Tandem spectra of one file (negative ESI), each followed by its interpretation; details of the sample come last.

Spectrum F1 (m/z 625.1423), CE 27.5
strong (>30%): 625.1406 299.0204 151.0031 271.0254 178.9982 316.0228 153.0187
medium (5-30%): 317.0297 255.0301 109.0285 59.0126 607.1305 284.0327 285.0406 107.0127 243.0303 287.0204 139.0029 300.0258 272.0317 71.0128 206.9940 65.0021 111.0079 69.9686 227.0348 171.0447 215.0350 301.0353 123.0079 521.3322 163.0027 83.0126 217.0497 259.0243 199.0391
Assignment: Ion C27H29O17-, likely [M-H]- of C27H30O17; structure open.
Assigned peaks: 625.1406 = C27H29O17- (precursor) | 607.1305 = C27H27O16- (H2O lost) | 317.0297 = C15H9O8- | 316.0228 = C15H8O8-• | 301.0353 = C15H9O7- | 285.0406 = C15H9O6- | 284.0327 = C15H8O6-• | 259.0243 = C13H7O6- | 243.0303 = C13H7O5- | 227.0348 = C13H7O4- | 215.0350 = C12H7O4- | 171.0447 = C11H7O2- | 153.0187 = C7H5O4-

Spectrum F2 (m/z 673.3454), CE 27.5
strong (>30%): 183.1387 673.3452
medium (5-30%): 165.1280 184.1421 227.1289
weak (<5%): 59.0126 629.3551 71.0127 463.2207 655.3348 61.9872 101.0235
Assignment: Ion C33H53O14-, likely [M-H]- of C33H54O14; structure open.
Assigned peaks: 673.3452 = C33H53O14- (precursor) | 629.3551 = C32H53O12- (CO2 lost) | 227.1289 = C12H19O4- | 183.1387 = C11H19O2- | 165.1280 = C11H17O-

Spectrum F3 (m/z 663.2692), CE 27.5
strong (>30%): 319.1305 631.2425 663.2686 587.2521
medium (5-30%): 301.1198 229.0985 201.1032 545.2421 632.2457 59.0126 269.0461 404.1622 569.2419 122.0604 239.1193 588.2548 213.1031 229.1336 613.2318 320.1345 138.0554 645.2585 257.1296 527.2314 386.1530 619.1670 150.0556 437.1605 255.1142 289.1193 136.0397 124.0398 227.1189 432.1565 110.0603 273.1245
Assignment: Ion C34H39N4O10-, likely [M-H]- of C34H40N4O10; structure open.
Assigned peaks: 663.2686 = C34H39N4O10- (precursor) | 645.2585 = C34H37N4O9- (H2O lost) | 631.2425 = C33H35N4O9- (CH4O lost) | 613.2318 = C33H33N4O8- (CH6O2 lost) | 587.2521 = C32H35N4O7- (C2H4O3 lost) | 545.2421 = C30H33N4O6- | 437.1605 = C25H25O7- | 432.1565 = C24H22N3O5- | 404.1622 = C23H22N3O4- | 319.1305 = C16H19N2O5- | 301.1198 = C16H17N2O4- | 289.1193 = C15H17N2O4- | 273.1245 = C15H17N2O3- | 269.0461 = C15H9O5- | 257.1296 = C15H17N2O2- | 255.1142 = C15H15N2O2- | 239.1193 = C15H15N2O- | 229.0985 = C13H13N2O2- | 227.1189 = C14H15N2O- | 213.1031 = C13H13N2O- | 201.1032 = C12H13N2O- | 150.0556 = C8H8NO2- | 138.0554 = C7H8NO2- | 136.0397 = C7H6NO2- | 124.0398 = C6H6NO2-

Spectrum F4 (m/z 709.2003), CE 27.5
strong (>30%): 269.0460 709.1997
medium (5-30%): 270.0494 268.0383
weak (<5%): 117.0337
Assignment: Ion C32H37O18-, likely [M-H]- of C32H38O18; structure open. Likely class: Flavonoids.
Assigned peaks: 709.1997 = C32H37O18- (precursor) | 269.0460 = C15H9O5-
Candidates for C32H38O18 [M-H]-, with the chance of each: 9% CC1OC(OC2C(Oc3cc(O)c4c(=O)cc(-c5ccc(O)cc5)oc4c3)OC(COC3OCC(O)C(O)C3O)C(O)C2O)C(O)C(O)C1O (in silico) | 3% CC1OC(OCC2OC(Oc3cc(O)c4c(=O)cc(-c5ccc(O)cc5)oc4c3)C(OC3OCC(O)C(O)C3O)C(O)C2O)C(O)C(O)C1O (in silico) | 88% something else

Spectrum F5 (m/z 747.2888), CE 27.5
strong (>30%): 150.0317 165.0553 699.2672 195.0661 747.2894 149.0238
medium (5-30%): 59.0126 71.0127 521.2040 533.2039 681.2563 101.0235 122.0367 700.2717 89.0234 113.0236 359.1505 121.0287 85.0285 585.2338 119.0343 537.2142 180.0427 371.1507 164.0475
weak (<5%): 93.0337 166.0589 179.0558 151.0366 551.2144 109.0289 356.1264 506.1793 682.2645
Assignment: Ion C37H47O16-, likely [M-H]- of C37H48O16; structure open.
Assigned peaks: 747.2894 = C37H47O16- (precursor) | 699.2672 = C36H43O14- (CH4O2 lost) | 681.2563 = C36H41O13- (CH6O3 lost) | 585.2338 = C31H37O11- | 537.2142 = C30H33O9- | 533.2039 = C27H33O11- | 521.2040 = C26H33O11- | 371.1507 = C21H23O6- | 359.1505 = C20H23O6- | 195.0661 = C10H11O4- | 179.0558 = C6H11O6- | 165.0553 = C9H9O3- | 150.0317 = C8H6O3-• | 149.0238 = C8H5O3- | 122.0367 = C7H6O2-• | 121.0287 = C7H5O2- | 119.0343 = C4H7O4- | 113.0236 = C5H5O3-
Candidates for C37H48O16 [M-H]-, with the chance of each: 9% COc1cc(C(O)C(CO)Oc2c(OC)cc(C3Oc4c(OC)cc(CCCOC5OC(CO)C(O)C(O)C5O)cc4C3CO)cc2OC)ccc1O (in silico) | 4% COc1cc(C(O)C(CO)Oc2c(OC)cc(C3Oc4c(OC)cc(CCCO)cc4C3COC3OC(CO)C(O)C(O)C3O)cc2OC)ccc1O | 87% something else

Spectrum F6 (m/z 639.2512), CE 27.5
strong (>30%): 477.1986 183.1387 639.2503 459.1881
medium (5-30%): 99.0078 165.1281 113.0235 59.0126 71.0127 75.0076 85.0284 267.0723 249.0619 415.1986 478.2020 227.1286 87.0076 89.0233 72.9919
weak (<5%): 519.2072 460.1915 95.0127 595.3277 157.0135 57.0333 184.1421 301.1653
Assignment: Ion C27H43O17-, likely [M-H]- of C27H44O17; structure open.
Assigned peaks: 639.2503 = C27H43O17- (precursor) | 519.2072 = C23H35O13- | 477.1986 = C21H33O12- | 459.1881 = C21H31O11- | 415.1986 = C20H31O9- | 267.0723 = C9H15O9- | 249.0619 = C9H13O8- | 227.1286 = C12H19O4- | 183.1387 = C11H19O2- | 165.1281 = C11H17O-

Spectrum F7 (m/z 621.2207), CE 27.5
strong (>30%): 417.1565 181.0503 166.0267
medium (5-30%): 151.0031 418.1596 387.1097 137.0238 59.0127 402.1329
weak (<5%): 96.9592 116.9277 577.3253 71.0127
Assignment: Ion C30H37O14-, likely [M-H]- of C30H38O14; structure open. Likely class: Lignan glycosides.
Assigned peaks: 417.1565 = C22H25O8- | 387.1097 = C20H19O8- | 181.0503 = C9H9O4- | 166.0267 = C8H6O4-• | 137.0238 = C7H5O3-
Candidates for C30H38O14 [M-H]-, with the chance of each: 26% COc1cc(C2OCC3C(c4cc(OC)c(OC5OC(COC(C)=O)C(O)C(O)C5O)c(OC)c4)OCC23)cc(OC)c1O | 74% something else

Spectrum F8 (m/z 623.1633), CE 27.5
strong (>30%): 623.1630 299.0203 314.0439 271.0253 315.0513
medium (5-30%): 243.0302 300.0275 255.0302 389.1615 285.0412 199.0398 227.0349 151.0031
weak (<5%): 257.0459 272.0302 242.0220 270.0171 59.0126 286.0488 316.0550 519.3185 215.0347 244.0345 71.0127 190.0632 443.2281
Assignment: [M-H]-, C28H32O16, COc1cc(-c2oc3cc(O)cc(O)c3c(=O)c2OC2OC(COC3OC(C)C(O)C(O)C3O)C(O)C(O)C2O)ccc1O, isorhamnetin-3-O-rutinoside [level 2] Ambiguous: COc1cc(-c2oc3cc(O)cc(O)c3c(=O)c2OCC2OC(OC3OC(C)C(O)C(O)C3O)C(O)C(O)C2O)ccc1O fits too. (Flavonoids). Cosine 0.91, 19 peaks.
Assigned peaks: 623.1630 = C28H31O16- (precursor) | 315.0513 = C16H11O7- | 314.0439 = C16H10O7-• | 300.0275 = C15H8O7-• | 285.0412 = C15H9O6- | 257.0459 = C14H9O5- | 243.0302 = C13H7O5- | 227.0349 = C13H7O4- | 215.0347 = C12H7O4- | 199.0398 = C12H7O3-

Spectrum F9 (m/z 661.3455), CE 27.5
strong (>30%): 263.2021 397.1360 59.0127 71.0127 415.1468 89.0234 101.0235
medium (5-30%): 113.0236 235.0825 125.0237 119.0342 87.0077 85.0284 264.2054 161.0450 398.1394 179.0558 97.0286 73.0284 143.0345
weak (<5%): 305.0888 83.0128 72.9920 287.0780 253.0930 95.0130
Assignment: Composition C32H53O14-; not identified further.
Assigned peaks: 415.1468 = C15H27O13- | 397.1360 = C15H25O12- | 305.0888 = C12H17O9- | 263.2021 = C17H27O2- | 235.0825 = C9H15O7- | 179.0558 = C6H11O6- | 161.0450 = C6H9O5- | 143.0345 = C6H7O4- | 125.0237 = C6H5O3- | 119.0342 = C4H7O4-

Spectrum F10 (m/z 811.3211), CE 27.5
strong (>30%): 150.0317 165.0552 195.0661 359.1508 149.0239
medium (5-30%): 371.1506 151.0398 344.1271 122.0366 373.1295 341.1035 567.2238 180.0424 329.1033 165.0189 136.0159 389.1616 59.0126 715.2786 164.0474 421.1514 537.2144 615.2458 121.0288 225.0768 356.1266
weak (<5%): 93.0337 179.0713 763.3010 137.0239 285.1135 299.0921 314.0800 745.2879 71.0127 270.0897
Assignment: Ion C42H51O16-, likely [M-H]- of C42H52O16; structure open.
Assigned peaks: 763.3010 = C41H47O14- (CH4O2 lost) | 745.2879 = C41H45O13- (CH6O3 lost) | 715.2786 = C40H43O12- (C2H8O4 lost) | 615.2458 = C32H39O12- | 567.2238 = C31H35O10- | 537.2144 = C30H33O9- | 421.1514 = C21H25O9- | 389.1616 = C21H25O7- | 373.1295 = C20H21O7- | 371.1506 = C21H23O6- | 359.1508 = C20H23O6- | 344.1271 = C19H20O6-• | 341.1035 = C19H17O6- | 329.1033 = C18H17O6- | 299.0921 = C17H15O5- | 285.1135 = C17H17O4- | 225.0768 = C11H13O5- | 195.0661 = C10H11O4- | 180.0424 = C9H8O4-• | 179.0713 = C10H11O3- | 165.0552 = C9H9O3- | 165.0189 = C8H5O4- | 151.0398 = C8H7O3- | 150.0317 = C8H6O3-• | 149.0239 = C8H5O3- | 137.0239 = C7H5O3- | 122.0366 = C7H6O2-• | 121.0288 = C7H5O2-
Candidates for C42H52O16 [M-H]-, with the chance of each: 11% COc1cc(C(O)C(CO)Oc2c(OC)cc(C(O)C(CO)Oc3c(OC)cc(C4Oc5c(OC)cc(CCCO)cc5C4CO)cc3OC)cc2OC)ccc1O (in silico) | 89% something else

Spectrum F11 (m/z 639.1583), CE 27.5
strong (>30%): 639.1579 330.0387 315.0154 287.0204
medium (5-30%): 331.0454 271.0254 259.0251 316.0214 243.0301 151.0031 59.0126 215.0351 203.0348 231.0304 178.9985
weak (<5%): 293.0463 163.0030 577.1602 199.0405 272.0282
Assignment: Level 3: related to the [M-H]- ion of Isorhamnetin 3-O-neohesperidoside, COc1cc(-c2oc3cc(O)cc(O)c3c(=O)c2OC2OC(CO)C(O)C(O)C2OC2OC(C)C(O)C(O)C2O)ccc1O, with +O (+15.9949 Da). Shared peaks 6, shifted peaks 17. Formula C28H32O17, [M-H]-. Reads as an extra oxygen (hydroxylated or oxidized form). Treat the relationship as a lead only.
Assigned peaks: 639.1579 = C28H31O17- (precursor) | 331.0454 = C16H11O8- | 330.0387 = C16H10O8-• | 259.0251 = C13H7O6- | 243.0301 = C13H7O5- | 231.0304 = C12H7O5- | 215.0351 = C12H7O4- | 203.0348 = C11H7O4- | 199.0405 = C12H7O3-

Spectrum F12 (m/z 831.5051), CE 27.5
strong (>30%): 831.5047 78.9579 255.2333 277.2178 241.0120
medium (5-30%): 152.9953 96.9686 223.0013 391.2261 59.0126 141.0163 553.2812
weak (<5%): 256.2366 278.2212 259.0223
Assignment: Lipid: PI 16:0_18:3 (C43H77O13P, [M-H]-).
Assigned peaks: 831.5047 = C43H76O13P- (precursor) | 553.2812 = C25H46O11P- | 391.2261 = C19H36O6P- | 277.2178 = C18H29O2- | 255.2333 = C16H31O2- | 241.0120 = C6H10O8P- | 223.0013 = C6H8O7P- | 152.9953 = C3H6O5P-

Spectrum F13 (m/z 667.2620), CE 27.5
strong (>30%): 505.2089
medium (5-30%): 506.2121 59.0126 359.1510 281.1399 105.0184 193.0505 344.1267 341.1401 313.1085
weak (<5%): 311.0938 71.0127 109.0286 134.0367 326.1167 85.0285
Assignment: Ion C32H43O15-, likely [M-H]- of C32H44O15; structure open. Likely class: Lignan glycosides.
Assigned peaks: 505.2089 = C26H33O10- | 359.1510 = C20H23O6- | 341.1401 = C20H21O5- | 313.1085 = C18H17O5- | 311.0938 = C18H15O5- | 281.1399 = C15H21O5- | 193.0505 = C10H9O4-

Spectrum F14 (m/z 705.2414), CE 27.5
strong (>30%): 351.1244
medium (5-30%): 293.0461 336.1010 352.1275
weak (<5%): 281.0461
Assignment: Composition C34H41O16-; not identified further.
Assigned peaks: 351.1244 = C21H19O5- | 336.1010 = C20H16O5-• | 293.0461 = C17H9O5-

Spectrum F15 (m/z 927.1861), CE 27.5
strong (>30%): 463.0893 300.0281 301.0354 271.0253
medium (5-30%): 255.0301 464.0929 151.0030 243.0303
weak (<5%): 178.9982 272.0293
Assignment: Composition C42H39O24-; not identified further. Likely class: Flavonoids.
Assigned peaks: 463.0893 = C21H19O12- | 301.0354 = C15H9O7- | 300.0281 = C15H8O7-• | 243.0303 = C13H7O5-

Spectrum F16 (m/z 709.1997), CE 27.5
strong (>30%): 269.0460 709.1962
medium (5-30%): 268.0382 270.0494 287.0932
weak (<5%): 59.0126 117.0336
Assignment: Ion C32H37O18-, likely [M-H]- of C32H38O18; structure open. Likely class: Flavonoids.
Assigned peaks: 709.1962 = C32H37O18- (precursor) | 287.0932 = C16H15O5- | 269.0460 = C15H9O5- | 268.0382 = C15H8O5-•
Candidates for C32H38O18 [M-H]-, with the chance of each: 9% CC1OC(OC2C(Oc3cc(O)c4c(=O)cc(-c5ccc(O)cc5)oc4c3)OC(COC3OCC(O)C(O)C3O)C(O)C2O)C(O)C(O)C1O (in silico) | 3% CC1OC(OCC2OC(Oc3cc(O)c4c(=O)cc(-c5ccc(O)cc5)oc4c3)C(OC3OCC(O)C(O)C3O)C(O)C2O)C(O)C(O)C1O (in silico) | 88% something else

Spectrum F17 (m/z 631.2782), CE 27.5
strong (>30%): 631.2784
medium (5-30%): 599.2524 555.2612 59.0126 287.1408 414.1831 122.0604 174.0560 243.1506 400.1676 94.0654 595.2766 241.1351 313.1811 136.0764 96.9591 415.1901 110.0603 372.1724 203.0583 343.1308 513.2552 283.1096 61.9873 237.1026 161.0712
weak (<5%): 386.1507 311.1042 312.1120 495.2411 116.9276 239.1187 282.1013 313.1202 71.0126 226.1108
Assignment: Composition C34H39N4O8-; not identified further. Likely class: Tetrapyrroles and derivatives.
Assigned peaks: 631.2784 = C34H39N4O8- (precursor) | 599.2524 = C33H35N4O7- (CH4O lost) | 555.2612 = C32H35N4O5- (C2H4O3 lost) | 415.1901 = C25H25N3O3-• | 414.1831 = C25H24N3O3- | 400.1676 = C24H22N3O3- | 386.1507 = C23H20N3O3- | 372.1724 = C23H22N3O2- | 343.1308 = C18H19N2O5- | 313.1811 = C20H25O3- | 313.1202 = C17H17N2O4- | 312.1120 = C17H16N2O4-• | 311.1042 = C17H15N2O4- | 287.1408 = C16H19N2O3- | 283.1096 = C16H15N2O3- | 282.1013 = C16H14N2O3-• | 243.1506 = C15H19N2O- | 241.1351 = C15H17N2O- | 239.1187 = C15H15N2O- | 226.1108 = C14H14N2O-• | 203.0583 = C9H7N4O2- | 174.0560 = C10H8NO2- | 136.0764 = C8H10NO- | 122.0604 = C7H8NO- | 94.0654 = C6H8N-

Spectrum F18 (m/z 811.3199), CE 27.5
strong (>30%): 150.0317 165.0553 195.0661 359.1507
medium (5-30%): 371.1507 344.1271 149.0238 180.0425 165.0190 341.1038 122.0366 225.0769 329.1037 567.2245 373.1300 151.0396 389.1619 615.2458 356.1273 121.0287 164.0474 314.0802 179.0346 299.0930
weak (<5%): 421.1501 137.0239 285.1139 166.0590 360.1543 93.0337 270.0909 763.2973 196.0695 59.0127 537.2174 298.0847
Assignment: Ion C42H51O16-, likely [M-H]- of C42H52O16; structure open.
Assigned peaks: 763.2973 = C41H47O14- (CH4O2 lost) | 615.2458 = C32H39O12- | 567.2245 = C31H35O10- | 421.1501 = C21H25O9- | 389.1619 = C21H25O7- | 373.1300 = C20H21O7- | 371.1507 = C21H23O6- | 359.1507 = C20H23O6- | 344.1271 = C19H20O6-• | 341.1038 = C19H17O6- | 329.1037 = C18H17O6- | 299.0930 = C17H15O5- | 285.1139 = C17H17O4- | 225.0769 = C11H13O5- | 195.0661 = C10H11O4- | 180.0425 = C9H8O4-• | 179.0346 = C9H7O4- | 165.0553 = C9H9O3- | 165.0190 = C8H5O4- | 151.0396 = C8H7O3- | 150.0317 = C8H6O3-• | 149.0238 = C8H5O3- | 137.0239 = C7H5O3- | 122.0366 = C7H6O2-• | 121.0287 = C7H5O2-
Candidates for C42H52O16 [M-H]-, with the chance of each: 11% COc1cc(C(O)C(CO)Oc2c(OC)cc(C(O)C(CO)Oc3c(OC)cc(C4Oc5c(OC)cc(CCCO)cc5C4CO)cc3OC)cc2OC)ccc1O (in silico) | 89% something else

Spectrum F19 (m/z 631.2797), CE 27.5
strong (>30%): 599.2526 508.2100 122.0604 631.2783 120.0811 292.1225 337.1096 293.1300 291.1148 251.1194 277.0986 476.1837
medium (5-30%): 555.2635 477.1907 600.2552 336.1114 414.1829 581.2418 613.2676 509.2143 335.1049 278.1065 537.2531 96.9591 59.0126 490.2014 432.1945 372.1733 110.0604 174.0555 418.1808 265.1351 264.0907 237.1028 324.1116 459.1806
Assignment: Ion C34H39N4O8-, likely [M-H]- of C34H40N4O8; structure open. Likely class: Tetrapyrroles and derivatives.
Assigned peaks: 631.2783 = C34H39N4O8- (precursor) | 613.2676 = C34H37N4O7- (H2O lost) | 599.2526 = C33H35N4O7- (CH4O lost) | 581.2418 = C33H33N4O6- (CH6O2 lost) | 537.2531 = C32H33N4O4- (C2H6O4 lost) | 508.2100 = C27H30N3O7- | 490.2014 = C32H28NO4- | 477.1907 = C26H27N3O6-• | 476.1837 = C26H26N3O6- | 432.1945 = C25H26N3O4- | 418.1808 = C29H24NO2- | 414.1829 = C25H24N3O3- | 372.1733 = C23H22N3O2- | 336.1114 = C19H16N2O4-• | 335.1049 = C19H15N2O4- | 293.1300 = C18H17N2O2- | 292.1225 = C18H16N2O2-• | 291.1148 = C18H15N2O2- | 278.1065 = C17H14N2O2-• | 277.0986 = C17H13N2O2- | 265.1351 = C17H17N2O- | 251.1194 = C16H15N2O- | 237.1028 = C15H13N2O- | 174.0555 = C10H8NO2- | 122.0604 = C7H8NO- | 120.0811 = C8H10N- | 110.0604 = C6H8NO-
Candidates for C34H40N4O8 [M-H]-, with the chance of each: 8% C=CC1=C(C)C(Cc2[nH]c(C3c4[nH]c(CC5NC(=O)C(C)=C5CCO)c(C)c4C(=O)C3C(=O)OC)c(CCC(=O)O)c2C)NC1=O | 3% C=CC1=C(C)C(C(O)c2[nH]c(C3c4[nH]c(CC5NC(=O)C(C)=C5CC)c(C)c4C(=O)C3C(=O)OC)c(CCC(=O)O)c2C)NC1=O (in silico) | 89% something else

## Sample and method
Source given for the study: Lespedeza thunbergii subsp. Formosa
Mass spectrometer: Q Exactive
Project: Reference metabolome of Lespedeza thunbergii subsp. Formosa, several tissues, redundant spectra removed
